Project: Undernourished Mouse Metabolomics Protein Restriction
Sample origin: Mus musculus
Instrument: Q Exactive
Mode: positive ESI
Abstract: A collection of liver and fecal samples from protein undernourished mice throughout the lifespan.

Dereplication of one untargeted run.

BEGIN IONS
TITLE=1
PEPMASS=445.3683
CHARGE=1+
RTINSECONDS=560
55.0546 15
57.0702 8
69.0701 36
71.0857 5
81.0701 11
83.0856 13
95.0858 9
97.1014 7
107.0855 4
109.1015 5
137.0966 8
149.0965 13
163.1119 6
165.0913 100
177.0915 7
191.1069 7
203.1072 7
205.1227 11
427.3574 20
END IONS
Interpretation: The ion is C29H49O3+. Likely class: Prenol lipids.
Annotated peaks: 427.3574 C29H47O2+ (H2O lost); 205.1227 C13H17O2+; 203.1072 C13H15O2+; 191.1069 C12H15O2+; 177.0915 C11H13O2+; 165.0913 C10H13O2+; 163.1119 C11H15O+; 149.0965 C10H13O+; 137.0966 C9H13O+; 109.1015 C8H13+; 107.0855 C8H11+; 97.1014 C7H13+; 95.0858 C7H11+; 83.0856 C6H11+; 81.0701 C6H9+; 71.0857 C5H11+; 69.0701 C5H9+; 57.0702 C4H9+; 55.0546 C4H7+

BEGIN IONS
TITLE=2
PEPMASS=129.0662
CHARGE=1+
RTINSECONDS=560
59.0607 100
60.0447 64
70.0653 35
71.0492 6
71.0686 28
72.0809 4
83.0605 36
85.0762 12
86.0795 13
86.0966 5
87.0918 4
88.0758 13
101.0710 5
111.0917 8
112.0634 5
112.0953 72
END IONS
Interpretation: The ion is C5H9N2O2+.
Annotated peaks: 101.0710 C4H9N2O+ (CO lost); 85.0762 C4H9N2+ (CO2 lost); 83.0605 C4H7N2+ (CH2O2 lost); 71.0492 C4H7O+ (CH2N2O lost); 70.0653 C4H8N+ (CHNO2 lost); 60.0447 C2H6NO+ (C3H3NO lost); 59.0607 C2H7N2+ (C3H2O2 lost)

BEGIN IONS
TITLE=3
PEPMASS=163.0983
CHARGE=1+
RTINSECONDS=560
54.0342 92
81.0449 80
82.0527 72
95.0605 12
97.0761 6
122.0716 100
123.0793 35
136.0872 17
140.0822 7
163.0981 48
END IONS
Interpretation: The ion is C8H11N4+.
Annotated peaks: 163.0981 precursor; 136.0872 C7H10N3+ (HCN lost); 123.0793 C6H9N3+•; 122.0716 C6H8N3+ (C2H3N lost); 97.0761 C5H9N2+ (C3H2N2 lost); 95.0605 C5H7N2+ (C3H4N2 lost); 81.0449 C4H5N2+ (C4H6N2 lost); 54.0342 C3H4N+

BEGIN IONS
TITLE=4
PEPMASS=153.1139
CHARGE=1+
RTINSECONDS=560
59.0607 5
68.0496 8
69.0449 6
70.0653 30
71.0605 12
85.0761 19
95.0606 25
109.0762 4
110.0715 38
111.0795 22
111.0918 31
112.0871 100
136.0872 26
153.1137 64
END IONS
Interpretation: The ion is C7H13N4+.
Annotated peaks: 153.1137 precursor; 136.0872 C7H10N3+ (NH3 lost); 112.0871 C5H10N3+ (C2H3N lost); 111.0918 C6H11N2+ (CH2N2 lost); 110.0715 C5H8N3+ (C2H5N lost); 109.0762 C6H9N2+ (CH4N2 lost); 95.0606 C5H7N2+ (C2H6N2 lost); 85.0761 C4H9N2+ (C3H4N2 lost); 71.0605 C3H7N2+ (C4H6N2 lost); 70.0653 C4H8N+ (C3H5N3 lost); 69.0449 C3H5N2+ (C4H8N2 lost); 68.0496 C4H6N+ (C3H7N3 lost); 59.0607 C2H7N2+ (C5H6N2 lost)

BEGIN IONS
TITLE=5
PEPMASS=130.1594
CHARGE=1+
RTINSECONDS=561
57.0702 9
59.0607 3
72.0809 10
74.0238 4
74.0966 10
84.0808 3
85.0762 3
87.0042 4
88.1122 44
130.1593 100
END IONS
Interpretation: The ion is C8H20N+. Likely class: Organonitrogen compounds.
Annotated peaks: 130.1593 precursor; 88.1122 C5H14N+ (C3H6 lost); 74.0966 C4H12N+ (C4H8 lost); 72.0809 C4H10N+ (C4H10 lost); 57.0702 C4H9+ (C4H11N lost)
